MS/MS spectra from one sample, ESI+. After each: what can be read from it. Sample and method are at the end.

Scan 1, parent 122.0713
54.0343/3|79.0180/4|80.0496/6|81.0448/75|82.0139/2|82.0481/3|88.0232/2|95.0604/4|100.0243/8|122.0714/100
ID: Ion formula C6H8N3+; adduct and structure open. Elutes at 14 s.
Peak assignments: 54.0343 C3H4N+; 80.0496 C5H6N+; 81.0448 C4H5N2+; 95.0604 C5H7N2+; 122.0714 precursor

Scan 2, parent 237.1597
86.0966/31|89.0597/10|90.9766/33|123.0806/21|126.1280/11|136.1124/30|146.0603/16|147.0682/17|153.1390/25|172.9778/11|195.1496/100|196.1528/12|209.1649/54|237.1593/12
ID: Ion formula C13H21N2O2+; adduct and structure open. Elutes at 199 s.
Peak assignments: 86.0966 C5H12N+; 123.0806 C8H11O+; 126.1280 C8H16N+; 136.1124 C9H14N+; 147.0682 C9H9NO+•; 153.1390 C9H17N2+; 195.1496 C11H19N2O+; 209.1649 C12H21N2O+; 237.1593 precursor

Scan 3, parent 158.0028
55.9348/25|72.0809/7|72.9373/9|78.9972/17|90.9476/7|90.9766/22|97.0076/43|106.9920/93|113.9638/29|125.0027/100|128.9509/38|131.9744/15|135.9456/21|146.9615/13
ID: No annotation. Elutes at 181 s.

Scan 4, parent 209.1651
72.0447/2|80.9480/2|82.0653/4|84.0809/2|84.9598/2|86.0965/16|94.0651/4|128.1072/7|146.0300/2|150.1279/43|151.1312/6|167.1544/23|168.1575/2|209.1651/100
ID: C12H21N2O+; most likely C12H20N2O as [M+H]+. No structure assigned. Elutes at 213 s.
Peak assignments: 72.0447 C3H6NO+; 82.0653 C5H8N+; 84.0809 C5H10N+; 86.0965 C5H12N+; 94.0651 C6H8N+; 128.1072 C7H14NO+; 150.1279 C10H16N+; 167.1544 C10H19N2+; 209.1651 precursor

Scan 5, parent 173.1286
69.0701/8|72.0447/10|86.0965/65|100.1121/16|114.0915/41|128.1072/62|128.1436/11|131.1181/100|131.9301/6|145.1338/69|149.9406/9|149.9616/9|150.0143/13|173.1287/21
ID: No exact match. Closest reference: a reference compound, CCC(=O)NCCCCCNC(C)=O ([M+H]+ 201.1598), shifted by -28.0313 (-C2H4). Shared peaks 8, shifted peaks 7. So [M+H]+ of C8H16N2O2. Treat the relationship as a lead only. Elutes at 36 s.
Peak assignments: 69.0701 C5H9+; 72.0447 C3H6NO+; 86.0965 C5H12N+; 114.0915 C6H12NO+; 128.1072 C7H14NO+; 131.1181 C6H15N2O+; 145.1338 C7H17N2O+; 173.1287 precursor

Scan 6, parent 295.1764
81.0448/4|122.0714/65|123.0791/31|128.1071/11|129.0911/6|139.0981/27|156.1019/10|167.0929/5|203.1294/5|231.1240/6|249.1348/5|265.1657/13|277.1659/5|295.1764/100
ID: Ion formula C14H23N4O3+; adduct and structure open. Elutes at 31 s.
Peak assignments: 81.0448 C4H5N2+; 122.0714 C6H8N3+; 123.0791 C6H9N3+•; 128.1071 C7H14NO+; 129.0911 C7H13O2+; 139.0981 C6H11N4+; 156.1019 C8H14NO2+; 167.0929 C7H11N4O+; 203.1294 C11H15N4+; 231.1240 C12H15N4O+; 249.1348 C12H17N4O2+; 265.1657 C13H21N4O2+; 277.1659 C14H21N4O2+; 295.1764 precursor

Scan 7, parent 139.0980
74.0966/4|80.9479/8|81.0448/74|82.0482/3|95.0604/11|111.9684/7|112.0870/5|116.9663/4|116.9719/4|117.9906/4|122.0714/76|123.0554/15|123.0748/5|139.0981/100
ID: Ion formula C6H11N4+; adduct and structure open. Elutes at 14 s.
Peak assignments: 81.0448 C4H5N2+; 95.0604 C5H7N2+; 112.0870 C5H10N3+; 122.0714 C6H8N3+; 139.0981 precursor

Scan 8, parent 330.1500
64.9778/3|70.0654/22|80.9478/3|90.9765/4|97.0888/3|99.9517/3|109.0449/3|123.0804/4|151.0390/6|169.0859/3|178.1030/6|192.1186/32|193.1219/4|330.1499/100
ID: Tentative: Paroxetine (C19H20FNO3, [M+H]+), Fc1ccc(C2CCNCC2COc2ccc3c(c2)OCO3)cc1, or a close isomer. Belongs to Organoheterocyclic compounds / Piperidines. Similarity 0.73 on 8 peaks. Elutes at 218 s.
Peak assignments: 70.0654 C4H8N+; 109.0449 C7H6F+; 151.0390 C8H7O3+; 178.1030 C11H13FN+; 192.1186 C12H15FN+; 330.1499 precursor

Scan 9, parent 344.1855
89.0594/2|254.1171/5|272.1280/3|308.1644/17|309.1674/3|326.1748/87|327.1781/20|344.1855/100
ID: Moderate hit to 6beta-Naltrexol, Oc1ccc2c3c1OC1C(O)CCC4(O)C(C2)N(CC2CC2)CCC314; C20H25NO4 as [M+H]+. The formula is firmer than the structure. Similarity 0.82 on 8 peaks. Elutes at 124 s.
Peak assignments: 254.1171 C16H16NO2+; 272.1280 C16H18NO3+; 308.1644 C20H22NO2+; 326.1748 C20H24NO3+; 344.1855 precursor

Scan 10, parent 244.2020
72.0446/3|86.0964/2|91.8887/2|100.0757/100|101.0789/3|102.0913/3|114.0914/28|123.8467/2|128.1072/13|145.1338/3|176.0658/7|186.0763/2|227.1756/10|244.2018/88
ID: C12H26N3O2+; most likely C12H25N3O2 as [M+H]+. No structure assigned. Class: Carboxylic acids and derivatives. Elutes at 22 s.
Structure candidates for C12H25N3O2 [M+H]+, most likely first: CCC(=O)NCCCCNCCCNC(C)=O (in silico), p=0.17; CCC(=O)NCCCNCCCCNC(C)=O (in silico), p=0.04; not listed, p=0.79
Peak assignments: 100.0757 C5H10NO+; 114.0914 C6H12NO+; 128.1072 C7H14NO+; 227.1756 C12H23N2O2+; 244.2018 precursor

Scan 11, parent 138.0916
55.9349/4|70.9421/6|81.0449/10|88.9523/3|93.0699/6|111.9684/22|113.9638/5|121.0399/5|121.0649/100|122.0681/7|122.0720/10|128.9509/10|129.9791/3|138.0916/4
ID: Ion formula C8H12NO+; adduct and structure open. Elutes at 23 s.
Peak assignments: 93.0699 C7H9+; 121.0649 C8H9O+; 138.0916 precursor

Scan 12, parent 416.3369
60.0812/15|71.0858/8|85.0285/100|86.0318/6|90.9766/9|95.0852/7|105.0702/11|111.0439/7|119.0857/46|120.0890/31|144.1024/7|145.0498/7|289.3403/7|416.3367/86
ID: [M+H]+ of CAR 16:0;O, C23H45NO5 (rule-based lipid annotation). Elutes at 294 s.
Peak assignments: 60.0812 C3H10N+; 71.0858 C5H11+; 85.0285 C4H5O2+; 95.0852 C7H11+; 105.0702 C8H9+; 111.0439 C6H7O2+; 119.0857 C9H11+; 144.1024 C7H14NO2+; 145.0498 C6H9O4+; 416.3367 precursor

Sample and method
Organism: Homo sapiens
Acquired on: Q Exactive
Study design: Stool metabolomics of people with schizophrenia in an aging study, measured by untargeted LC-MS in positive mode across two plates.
Method: positive mode, Q Exactive
Clinical group: schizophrenia
Material: stool
Title: Schizophrenia and aging study
Keywords: Metabolomics, Stool, LC/MS
